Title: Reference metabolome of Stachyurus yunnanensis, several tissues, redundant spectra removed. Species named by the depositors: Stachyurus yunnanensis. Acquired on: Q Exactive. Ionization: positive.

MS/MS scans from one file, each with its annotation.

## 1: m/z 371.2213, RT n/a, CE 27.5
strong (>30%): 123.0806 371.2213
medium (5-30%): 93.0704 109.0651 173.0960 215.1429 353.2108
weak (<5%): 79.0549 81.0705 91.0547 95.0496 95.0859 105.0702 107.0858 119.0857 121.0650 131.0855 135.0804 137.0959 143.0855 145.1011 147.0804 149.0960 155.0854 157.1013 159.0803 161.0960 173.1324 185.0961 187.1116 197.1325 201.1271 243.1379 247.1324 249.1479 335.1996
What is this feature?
The ion is C23H31O4+. Confidence 0.99.
Annotated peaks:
  371.2213: C23H31O4+ (precursor)
  353.2108: C23H29O3+ (loss of H2O)
  249.1479: C15H21O3+
  247.1324: C15H19O3+
  215.1429: C15H19O+
  201.1271: C14H17O+
  197.1325: C15H17+
  187.1116: C13H15O+
  173.1324: C13H17+
  173.0960: C12H13O+
  161.0960: C11H13O+
  159.0803: C11H11O+
  157.1013: C12H13+
  149.0960: C10H13O+
  147.0804: C10H11O+
  145.1011: C11H13+
  143.0855: C11H11+
  137.0959: C9H13O+
  131.0855: C10H11+
  123.0806: C8H11O+
  121.0650: C8H9O+
  119.0857: C9H11+
  109.0651: C7H9O+
  105.0702: C8H9+
  95.0859: C7H11+
  95.0496: C6H7O+
  93.0704: C7H9+
  91.0547: C7H7+
  81.0705: C6H9+
  79.0549: C6H7+

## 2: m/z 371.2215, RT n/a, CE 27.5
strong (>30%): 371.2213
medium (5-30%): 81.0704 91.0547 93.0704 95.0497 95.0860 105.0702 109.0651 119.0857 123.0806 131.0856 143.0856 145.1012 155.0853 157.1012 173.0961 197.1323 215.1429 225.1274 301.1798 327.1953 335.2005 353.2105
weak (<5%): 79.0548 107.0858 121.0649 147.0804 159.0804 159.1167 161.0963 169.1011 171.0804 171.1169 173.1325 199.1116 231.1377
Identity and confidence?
The ion is C23H31O4+. Confidence 0.99.
Annotated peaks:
  371.2213: C23H31O4+ (precursor)
  353.2105: C23H29O3+ (loss of H2O)
  335.2005: C23H27O2+ (loss of 2 H2O)
  327.1953: C21H27O3+ (loss of C2H4O)
  301.1798: C19H25O3+ (loss of C4H6O)
  231.1377: C15H19O2+
  225.1274: C16H17O+
  215.1429: C15H19O+
  199.1116: C14H15O+
  197.1323: C15H17+
  173.1325: C13H17+
  173.0961: C12H13O+
  171.1169: C13H15+
  171.0804: C12H11O+
  169.1011: C13H13+
  161.0963: C11H13O+
  159.1167: C12H15+
  159.0804: C11H11O+
  157.1012: C12H13+
  155.0853: C12H11+
  147.0804: C10H11O+
  145.1012: C11H13+
  143.0856: C11H11+
  131.0856: C10H11+
  123.0806: C8H11O+
  121.0649: C8H9O+
  119.0857: C9H11+
  109.0651: C7H9O+
  107.0858: C8H11+
  105.0702: C8H9+
  95.0860: C7H11+
  95.0497: C6H7O+
  93.0704: C7H9+
  91.0547: C7H7+
  81.0704: C6H9+
  79.0548: C6H7+

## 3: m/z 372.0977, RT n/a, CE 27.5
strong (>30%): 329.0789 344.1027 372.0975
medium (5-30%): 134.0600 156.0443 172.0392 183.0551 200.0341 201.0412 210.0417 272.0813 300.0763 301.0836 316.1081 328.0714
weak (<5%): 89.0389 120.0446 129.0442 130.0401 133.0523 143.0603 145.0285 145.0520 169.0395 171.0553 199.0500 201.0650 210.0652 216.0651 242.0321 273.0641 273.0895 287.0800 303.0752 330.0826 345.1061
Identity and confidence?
C21H14N3O4+; most likely C21H13N3O4 as [M+H]+. No structure assigned. Confidence 0.96.
Annotated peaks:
  372.0975: C21H14N3O4+ (precursor)
  344.1027: C20H14N3O3+ (loss of CO)
  329.0789: C19H11N3O3+•
  328.0714: C19H10N3O3+ (loss of C2H4O)
  316.1081: C19H14N3O2+ (loss of C2O2)
  300.0763: C18H10N3O2+ (loss of C3H4O2)
  272.0813: C17H10N3O+
  200.0341: C11H6NO3+
  199.0500: C11H7N2O2+
  183.0551: C11H7N2O+
  172.0392: C10H6NO2+
  171.0553: C10H7N2O+
  156.0443: C10H6NO+
  145.0285: C9H5O2+
  143.0603: C9H7N2+
  130.0401: C7H4N3+
  129.0442: C8H5N2+
  120.0446: C7H6NO+

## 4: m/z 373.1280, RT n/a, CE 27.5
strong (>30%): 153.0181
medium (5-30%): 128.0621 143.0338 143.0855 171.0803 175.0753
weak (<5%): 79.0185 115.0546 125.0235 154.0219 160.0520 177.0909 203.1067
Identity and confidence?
Ion formula probably C20H21O7+. Confidence 0.82.
Annotated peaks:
  203.1067: C13H15O2+
  175.0753: C11H11O2+
  171.0803: C12H11O+
  153.0181: C7H5O4+
  143.0855: C11H11+
  143.0338: C6H7O4+
  79.0185: C5H3O+

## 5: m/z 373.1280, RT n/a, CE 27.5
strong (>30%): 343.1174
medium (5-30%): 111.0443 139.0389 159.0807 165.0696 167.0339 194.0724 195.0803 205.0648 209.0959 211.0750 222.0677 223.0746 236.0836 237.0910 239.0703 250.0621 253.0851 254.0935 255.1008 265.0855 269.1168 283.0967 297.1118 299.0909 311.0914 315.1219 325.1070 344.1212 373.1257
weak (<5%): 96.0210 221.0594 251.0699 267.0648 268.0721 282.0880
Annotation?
C20H21O7+; most likely C20H20O7 as [M+H]+. No structure assigned. Confidence 0.83.
Annotated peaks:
  373.1257: C20H21O7+ (precursor)
  343.1174: C19H19O6+ (loss of CH2O)
  325.1070: C19H17O5+ (loss of CH4O2)
  315.1219: C18H19O5+ (loss of C2H2O2)
  311.0914: C18H15O5+ (loss of C2H6O2)
  299.0909: C17H15O5+ (loss of C3H6O2)
  297.1118: C18H17O4+ (loss of C2H4O3)
  283.0967: C17H15O4+ (loss of C3H6O3)
  269.1168: C17H17O3+
  267.0648: C16H11O4+
  265.0855: C17H13O3+
  251.0699: C16H11O3+
  239.0703: C15H11O3+
  237.0910: C16H13O2+
  221.0594: C15H9O2+
  211.0750: C14H11O2+
  209.0959: C15H13O+
  205.0648: C15H9O+
  195.0803: C14H11O+
  167.0339: C8H7O4+
  165.0696: C13H9+
  159.0807: C11H11O+
  139.0389: C7H7O3+
  111.0443: C6H7O2+

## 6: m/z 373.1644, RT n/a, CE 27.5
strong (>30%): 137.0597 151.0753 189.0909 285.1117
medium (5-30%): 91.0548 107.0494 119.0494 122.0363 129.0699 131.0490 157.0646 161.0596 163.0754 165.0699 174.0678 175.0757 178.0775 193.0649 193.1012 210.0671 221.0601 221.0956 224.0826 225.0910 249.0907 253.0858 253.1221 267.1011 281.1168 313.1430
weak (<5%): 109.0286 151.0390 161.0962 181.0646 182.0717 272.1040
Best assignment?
The ion is C21H25O6+. Confidence 1.00.
Annotated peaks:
  313.1430: C19H21O4+ (loss of C2H4O2)
  285.1117: C17H17O4+ (loss of C4H8O2)
  281.1168: C18H17O3+ (loss of C3H8O3)
  267.1011: C17H15O3+
  253.1221: C17H17O2+
  253.0858: C16H13O3+
  225.0910: C15H13O2+
  221.0956: C16H13O+
  193.1012: C15H13+
  193.0649: C14H9O+
  189.0909: C12H13O2+
  181.0646: C13H9O+
  175.0757: C11H11O2+
  165.0699: C13H9+
  163.0754: C10H11O2+
  161.0962: C11H13O+
  161.0596: C10H9O2+
  157.0646: C11H9O+
  151.0753: C9H11O2+
  151.0390: C8H7O3+
  137.0597: C8H9O2+
  131.0490: C9H7O+
  129.0699: C10H9+
  119.0494: C8H7O+
  107.0494: C7H7O+
  91.0548: C7H7+

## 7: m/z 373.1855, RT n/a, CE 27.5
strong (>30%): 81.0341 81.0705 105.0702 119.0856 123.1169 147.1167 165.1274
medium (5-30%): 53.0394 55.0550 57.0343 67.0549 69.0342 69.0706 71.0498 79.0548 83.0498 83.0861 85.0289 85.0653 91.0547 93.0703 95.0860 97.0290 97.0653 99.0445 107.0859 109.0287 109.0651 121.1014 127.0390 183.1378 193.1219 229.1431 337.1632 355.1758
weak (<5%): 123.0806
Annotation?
Ion formula probably C18H29O8+. Confidence 0.81.
Annotated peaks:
  355.1758: C18H27O7+ (loss of H2O)
  229.1431: C12H21O4+
  193.1219: C12H17O2+
  183.1378: C11H19O2+
  165.1274: C11H17O+
  147.1167: C11H15+
  127.0390: C6H7O3+
  123.1169: C9H15+
  123.0806: C8H11O+
  121.1014: C9H13+
  119.0856: C9H11+
  109.0651: C7H9O+
  109.0287: C6H5O2+
  107.0859: C8H11+
  105.0702: C8H9+
  99.0445: C5H7O2+
  97.0653: C6H9O+
  97.0290: C5H5O2+
  95.0860: C7H11+
  93.0703: C7H9+
  91.0547: C7H7+
  85.0653: C5H9O+
  85.0289: C4H5O2+
  83.0861: C6H11+
  83.0498: C5H7O+
  81.0705: C6H9+
  81.0341: C5H5O+
  79.0548: C6H7+
  71.0498: C4H7O+
  69.0706: C5H9+
  69.0342: C4H5O+
  67.0549: C5H7+
  57.0343: C3H5O+
  55.0550: C4H7+
  53.0394: C4H5+

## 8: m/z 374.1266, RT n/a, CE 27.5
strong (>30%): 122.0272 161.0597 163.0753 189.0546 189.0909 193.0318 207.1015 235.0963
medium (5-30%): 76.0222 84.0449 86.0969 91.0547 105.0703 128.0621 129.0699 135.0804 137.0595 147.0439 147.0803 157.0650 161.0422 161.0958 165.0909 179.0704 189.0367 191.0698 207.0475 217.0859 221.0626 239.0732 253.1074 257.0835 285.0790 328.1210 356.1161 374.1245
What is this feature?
C16H24NO7S+; most likely C16H23NO7S as [M+H]+. No structure assigned. Likely class: Carboxylic acids and derivatives. Confidence 0.98.
Annotated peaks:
  374.1245: C16H24NO7S+ (precursor)
  356.1161: C16H22NO6S+ (loss of H2O)
  328.1210: C15H22NO5S+ (loss of CH2O2)
  285.0790: C13H17O5S+ (loss of C3H7NO2)
  257.0835: C12H17O4S+
  253.1074: C13H17O5+
  239.0732: C12H15O3S+
  235.0963: C13H15O4+
  221.0626: C12H13O2S+
  217.0859: C13H13O3+
  207.1015: C12H15O3+
  207.0475: C11H11O2S+
  193.0318: C10H9O2S+
  191.0698: C11H11O3+
  189.0909: C12H13O2+
  189.0546: C11H9O3+
  189.0367: C11H9OS+
  179.0704: C10H11O3+
  165.0909: C10H13O2+
  163.0753: C10H11O2+
  161.0958: C11H13O+
  161.0597: C10H9O2+
  161.0422: C10H9S+
  157.0650: C11H9O+
  147.0803: C10H11O+
  147.0439: C9H7O2+
  137.0595: C8H9O2+
  135.0804: C9H11O+
  129.0699: C10H9+
  122.0272: C3H8NO2S+
  105.0703: C8H9+
  91.0547: C7H7+
  86.0969: C5H12N+
  84.0449: C4H6NO+
  76.0222: C2H6NS+

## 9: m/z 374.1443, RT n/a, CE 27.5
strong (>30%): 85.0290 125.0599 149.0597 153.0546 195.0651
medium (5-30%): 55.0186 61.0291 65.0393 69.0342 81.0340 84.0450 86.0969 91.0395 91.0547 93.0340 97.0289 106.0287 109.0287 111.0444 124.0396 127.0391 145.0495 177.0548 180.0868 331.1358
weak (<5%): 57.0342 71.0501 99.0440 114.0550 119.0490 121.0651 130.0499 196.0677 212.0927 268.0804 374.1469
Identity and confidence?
The ion is C16H24NO9+. Confidence 0.99.
Annotated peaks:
  374.1469: C16H24NO9+ (precursor)
  212.0927: C10H14NO4+
  195.0651: C10H11O4+
  180.0868: C6H14NO5+
  177.0548: C10H9O3+
  153.0546: C8H9O3+
  149.0597: C9H9O2+
  145.0495: C6H9O4+
  127.0391: C6H7O3+
  125.0599: C7H9O2+
  124.0396: C6H6NO2+
  121.0651: C8H9O+
  119.0490: C8H7O+
  114.0550: C5H8NO2+
  111.0444: C6H7O2+
  109.0287: C6H5O2+
  106.0287: C6H4NO+
  97.0289: C5H5O2+
  93.0340: C6H5O+
  91.0547: C7H7+
  91.0395: C3H7O3+
  86.0969: C5H12N+
  85.0290: C4H5O2+
  84.0450: C4H6NO+
  81.0340: C5H5O+
  71.0501: C4H7O+
  69.0342: C4H5O+
  65.0393: C5H5+
  61.0291: C2H5O2+
  55.0186: C3H3O+

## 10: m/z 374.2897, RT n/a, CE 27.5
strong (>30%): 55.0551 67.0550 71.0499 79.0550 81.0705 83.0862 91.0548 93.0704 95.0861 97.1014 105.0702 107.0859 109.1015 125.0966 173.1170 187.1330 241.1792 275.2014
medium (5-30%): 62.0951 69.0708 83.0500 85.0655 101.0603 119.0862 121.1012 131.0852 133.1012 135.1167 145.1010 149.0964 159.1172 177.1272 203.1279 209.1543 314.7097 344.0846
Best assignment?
C20H40NO5+; most likely C20H36O5 as [M+NH4]+. No structure assigned. Confidence 0.90.
Annotated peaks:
  275.2014: C18H27O2+ (loss of C2H13NO3)
  241.1792: C14H25O3+
  203.1279: C10H19O4+
  187.1330: C10H19O3+
  177.1272: C12H17O+
  173.1170: C9H17O3+
  159.1172: C12H15+
  149.0964: C10H13O+
  145.1010: C11H13+
  135.1167: C10H15+
  133.1012: C10H13+
  131.0852: C10H11+
  125.0966: C8H13O+
  121.1012: C9H13+
  119.0862: C9H11+
  109.1015: C8H13+
  107.0859: C8H11+
  105.0702: C8H9+
  101.0603: C5H9O2+
  97.1014: C7H13+
  95.0861: C7H11+
  93.0704: C7H9+
  91.0548: C7H7+
  85.0655: C5H9O+
  83.0862: C6H11+
  83.0500: C5H7O+
  81.0705: C6H9+
  79.0550: C6H7+
  71.0499: C4H7O+
  69.0708: C5H9+
  67.0550: C5H7+
  55.0551: C4H7+

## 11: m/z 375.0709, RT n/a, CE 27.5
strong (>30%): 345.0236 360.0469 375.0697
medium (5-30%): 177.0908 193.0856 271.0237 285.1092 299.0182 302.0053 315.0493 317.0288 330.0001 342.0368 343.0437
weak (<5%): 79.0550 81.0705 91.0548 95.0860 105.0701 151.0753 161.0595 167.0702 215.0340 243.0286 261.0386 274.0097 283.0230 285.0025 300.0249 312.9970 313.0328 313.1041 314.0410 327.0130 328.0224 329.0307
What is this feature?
C18H15O9+; most likely C18H14O9 as [M+H]+. No structure assigned. Likely class: Tannins. Confidence 0.99.
Candidates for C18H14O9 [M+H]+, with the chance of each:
  COc1cc2c(=O)oc3c(OC)c(OC)c(O)c4c(=O)oc(c1OC)c2c34: 14%
  COc1c(OC)c2oc(=O)c3cc(O)c(OC)c4oc(=O)c(c1OC)c2c43 (in silico): 7%
  COc1cc2c(=O)oc3c(OC)c(OC)c(OC)c4c(=O)oc(c1O)c2c34 (in silico): 5%
  not listed: 74%
Annotated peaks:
  375.0697: C18H15O9+ (precursor)
  360.0469: C17H12O9+•
  345.0236: C16H9O9+ (loss of C2H6)
  342.0368: C17H10O8+•
  329.0307: C16H9O8+ (loss of C2H6O)
  317.0288: C15H9O8+ (loss of C3H6O)
  315.0493: C16H11O7+ (loss of C2H4O2)
  243.0286: C13H7O5+
  215.0340: C12H7O4+
  161.0595: C10H9O2+
  105.0701: C8H9+
  91.0548: C7H7+
  81.0705: C6H9+
  79.0550: C6H7+

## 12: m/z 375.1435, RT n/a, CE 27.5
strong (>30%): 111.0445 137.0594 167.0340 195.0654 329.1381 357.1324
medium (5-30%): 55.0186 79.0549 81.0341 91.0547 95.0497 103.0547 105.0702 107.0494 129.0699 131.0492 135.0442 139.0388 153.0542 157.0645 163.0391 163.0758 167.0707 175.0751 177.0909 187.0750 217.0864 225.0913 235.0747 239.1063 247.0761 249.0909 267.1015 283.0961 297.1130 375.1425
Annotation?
C20H23O7+; most likely C20H22O7 as [M+H]+. No structure assigned. Confidence 0.92.
Candidates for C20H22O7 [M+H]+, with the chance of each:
  Nortrachelogenin, COc1cc(CC2COC(=O)C2(O)Cc2ccc(O)c(OC)c2)ccc1O: 19%
  thujaplicatin, COc1cc(CC2COC(=O)C2Cc2cc(O)c(O)c(OC)c2)ccc1O: 3%
  not listed: 78%
Annotated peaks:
  375.1425: C20H23O7+ (precursor)
  357.1324: C20H21O6+ (loss of H2O)
  329.1381: C19H21O5+ (loss of CH2O2)
  297.1130: C18H17O4+ (loss of C2H6O3)
  283.0961: C17H15O4+ (loss of C3H8O3)
  267.1015: C17H15O3+
  249.0909: C17H13O2+
  247.0761: C17H11O2+
  239.1063: C16H15O2+
  225.0913: C15H13O2+
  217.0864: C13H13O3+
  195.0654: C10H11O4+
  187.0750: C12H11O2+
  177.0909: C11H13O2+
  175.0751: C11H11O2+
  167.0707: C9H11O3+
  167.0340: C8H7O4+
  163.0758: C10H11O2+
  163.0391: C9H7O3+
  157.0645: C11H9O+
  153.0542: C8H9O3+
  139.0388: C7H7O3+
  137.0594: C8H9O2+
  135.0442: C8H7O2+
  131.0492: C9H7O+
  129.0699: C10H9+
  111.0445: C6H7O2+
  107.0494: C7H7O+
  105.0702: C8H9+
  103.0547: C8H7+
  95.0497: C6H7O+
  91.0547: C7H7+
  81.0341: C5H5O+
  79.0549: C6H7+
  55.0186: C3H3O+

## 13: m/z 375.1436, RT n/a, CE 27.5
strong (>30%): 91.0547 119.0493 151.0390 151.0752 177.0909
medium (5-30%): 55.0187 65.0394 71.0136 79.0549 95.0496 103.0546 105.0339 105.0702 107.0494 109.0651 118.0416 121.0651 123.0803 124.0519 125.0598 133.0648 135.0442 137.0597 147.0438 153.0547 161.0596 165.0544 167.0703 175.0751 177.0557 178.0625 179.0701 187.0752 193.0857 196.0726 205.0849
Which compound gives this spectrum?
C20H23O7+; most likely C20H22O7 as [M+H]+. No structure assigned. Confidence 0.87.
Annotated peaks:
  196.0726: C10H12O4+•
  193.0857: C11H13O3+
  187.0752: C12H11O2+
  179.0701: C10H11O3+
  178.0625: C10H10O3+•
  177.0909: C11H13O2+
  177.0557: C10H9O3+
  175.0751: C11H11O2+
  167.0703: C9H11O3+
  165.0544: C9H9O3+
  161.0596: C10H9O2+
  153.0547: C8H9O3+
  151.0752: C9H11O2+
  151.0390: C8H7O3+
  147.0438: C9H7O2+
  137.0597: C8H9O2+
  135.0442: C8H7O2+
  133.0648: C9H9O+
  125.0598: C7H9O2+
  123.0803: C8H11O+
  121.0651: C8H9O+
  119.0493: C8H7O+
  109.0651: C7H9O+
  107.0494: C7H7O+
  105.0702: C8H9+
  105.0339: C7H5O+
  103.0546: C8H7+
  95.0496: C6H7O+
  91.0547: C7H7+
  79.0549: C6H7+
  71.0136: C3H3O2+
  65.0394: C5H5+
  55.0187: C3H3O+

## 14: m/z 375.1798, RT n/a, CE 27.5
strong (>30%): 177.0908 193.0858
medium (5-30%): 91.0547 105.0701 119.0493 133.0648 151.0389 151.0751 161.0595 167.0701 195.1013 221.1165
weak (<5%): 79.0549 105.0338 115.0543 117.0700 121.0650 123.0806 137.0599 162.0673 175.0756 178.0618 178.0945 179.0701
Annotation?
C21H27O6+; most likely C21H26O6 as [M+H]+. No structure assigned. Confidence 0.82.
Annotated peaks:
  195.1013: C11H15O3+
  193.0858: C11H13O3+
  177.0908: C11H13O2+
  167.0701: C9H11O3+
  161.0595: C10H9O2+
  151.0751: C9H11O2+
  151.0389: C8H7O3+
  137.0599: C8H9O2+
  133.0648: C9H9O+
  119.0493: C8H7O+
  105.0701: C8H9+
  91.0547: C7H7+

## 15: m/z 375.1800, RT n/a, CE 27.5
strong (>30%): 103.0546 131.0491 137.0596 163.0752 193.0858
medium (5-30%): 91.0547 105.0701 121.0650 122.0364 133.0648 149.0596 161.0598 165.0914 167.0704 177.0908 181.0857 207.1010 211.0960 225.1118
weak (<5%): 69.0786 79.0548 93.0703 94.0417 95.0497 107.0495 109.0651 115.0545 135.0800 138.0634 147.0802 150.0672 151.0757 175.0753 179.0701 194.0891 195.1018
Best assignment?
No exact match. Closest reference: Secoisolariciresinol, COc1cc(CC(CO)C(CO)Cc2ccc(O)c(OC)c2)ccc1O ([M+H-H2O]+ 345.1697), shifted by +30.0106 (+CH2O). 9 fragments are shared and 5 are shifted. Ion formula C21H27O6+. The scaffold is a hypothesis.
Annotated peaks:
  207.1010: C12H15O3+
  195.1018: C11H15O3+
  193.0858: C11H13O3+
  181.0857: C10H13O3+
  179.0701: C10H11O3+
  177.0908: C11H13O2+
  175.0753: C11H11O2+
  167.0704: C9H11O3+
  165.0914: C10H13O2+
  163.0752: C10H11O2+
  161.0598: C10H9O2+
  151.0757: C9H11O2+
  149.0596: C9H9O2+
  147.0802: C10H11O+
  137.0596: C8H9O2+
  135.0800: C9H11O+
  133.0648: C9H9O+
  131.0491: C9H7O+
  121.0650: C8H9O+
  109.0651: C7H9O+
  107.0495: C7H7O+
  105.0701: C8H9+
  103.0546: C8H7+
  91.0547: C7H7+
  79.0548: C6H7+

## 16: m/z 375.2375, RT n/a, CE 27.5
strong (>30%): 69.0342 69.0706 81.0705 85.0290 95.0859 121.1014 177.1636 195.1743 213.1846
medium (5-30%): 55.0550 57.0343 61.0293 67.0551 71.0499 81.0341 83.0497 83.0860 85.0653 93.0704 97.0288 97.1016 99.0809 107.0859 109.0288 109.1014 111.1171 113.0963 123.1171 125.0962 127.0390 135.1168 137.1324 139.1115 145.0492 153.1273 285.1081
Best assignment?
The ion is C19H35O7+. Confidence 1.00.
Annotated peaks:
  213.1846: C13H25O2+
  195.1743: C13H23O+
  177.1636: C13H21+
  153.1273: C10H17O+
  145.0492: C6H9O4+
  139.1115: C9H15O+
  137.1324: C10H17+
  135.1168: C10H15+
  127.0390: C6H7O3+
  125.0962: C8H13O+
  123.1171: C9H15+
  121.1014: C9H13+
  113.0963: C7H13O+
  111.1171: C8H15+
  109.1014: C8H13+
  109.0288: C6H5O2+
  107.0859: C8H11+
  99.0809: C6H11O+
  97.1016: C7H13+
  97.0288: C5H5O2+
  95.0859: C7H11+
  93.0704: C7H9+
  85.0653: C5H9O+
  85.0290: C4H5O2+
  83.0860: C6H11+
  83.0497: C5H7O+
  81.0705: C6H9+
  81.0341: C5H5O+
  71.0499: C4H7O+
  69.0706: C5H9+
  69.0342: C4H5O+
  67.0551: C5H7+
  61.0293: C2H5O2+
  57.0343: C3H5O+
  55.0550: C4H7+

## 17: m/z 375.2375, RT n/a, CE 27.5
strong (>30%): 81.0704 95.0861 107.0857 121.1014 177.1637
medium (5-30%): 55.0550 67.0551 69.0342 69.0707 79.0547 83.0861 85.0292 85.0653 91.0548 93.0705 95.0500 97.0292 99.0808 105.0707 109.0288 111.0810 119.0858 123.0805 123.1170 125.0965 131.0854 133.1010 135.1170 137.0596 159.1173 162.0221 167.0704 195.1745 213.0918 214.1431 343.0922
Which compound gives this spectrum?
C19H35O7+; most likely C19H34O7 as [M+H]+. No structure assigned. Confidence 0.97.
Candidates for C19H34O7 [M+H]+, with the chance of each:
  Tsangane L 3-glucoside, CC1=C(CCC(C)O)C(C)(C)CC(OC2OC(CO)C(O)C(O)C2O)C1: 7%
  CC1=C(CCC(C)OC2OC(CO)C(O)C(O)C2O)C(C)(C)CC(O)C1: 6%
  not listed: 87%
Annotated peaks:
  195.1745: C13H23O+
  177.1637: C13H21+
  167.0704: C9H11O3+
  159.1173: C12H15+
  137.0596: C8H9O2+
  135.1170: C10H15+
  133.1010: C10H13+
  131.0854: C10H11+
  125.0965: C8H13O+
  123.1170: C9H15+
  123.0805: C8H11O+
  121.1014: C9H13+
  119.0858: C9H11+
  111.0810: C7H11O+
  109.0288: C6H5O2+
  107.0857: C8H11+
  105.0707: C8H9+
  99.0808: C6H11O+
  97.0292: C5H5O2+
  95.0861: C7H11+
  95.0500: C6H7O+
  93.0705: C7H9+
  91.0548: C7H7+
  85.0653: C5H9O+
  85.0292: C4H5O2+
  83.0861: C6H11+
  81.0704: C6H9+
  79.0547: C6H7+
  69.0707: C5H9+
  69.0342: C4H5O+
  67.0551: C5H7+
  55.0550: C4H7+

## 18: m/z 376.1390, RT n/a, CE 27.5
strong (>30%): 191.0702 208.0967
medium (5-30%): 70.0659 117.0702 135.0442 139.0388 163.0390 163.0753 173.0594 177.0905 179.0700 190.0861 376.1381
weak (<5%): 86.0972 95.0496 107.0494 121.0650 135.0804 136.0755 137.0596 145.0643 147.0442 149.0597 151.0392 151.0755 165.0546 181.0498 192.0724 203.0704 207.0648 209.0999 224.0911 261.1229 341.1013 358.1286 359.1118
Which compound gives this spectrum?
The ion is C19H22NO7+. Likely class: Flavonoids. Confidence 0.99.
Annotated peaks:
  376.1381: C19H22NO7+ (precursor)
  341.1013: C19H17O6+ (loss of H2O + NH3)
  208.0967: C11H14NO3+
  191.0702: C11H11O3+
  190.0861: C11H12NO2+
  179.0700: C10H11O3+
  177.0905: C11H13O2+
  173.0594: C11H9O2+
  163.0753: C10H11O2+
  163.0390: C9H7O3+
  145.0643: C10H9O+
  139.0388: C7H7O3+
  136.0755: C8H10NO+
  135.0804: C9H11O+
  135.0442: C8H7O2+
  117.0702: C9H9+
  107.0494: C7H7O+
  70.0659: C4H8N+
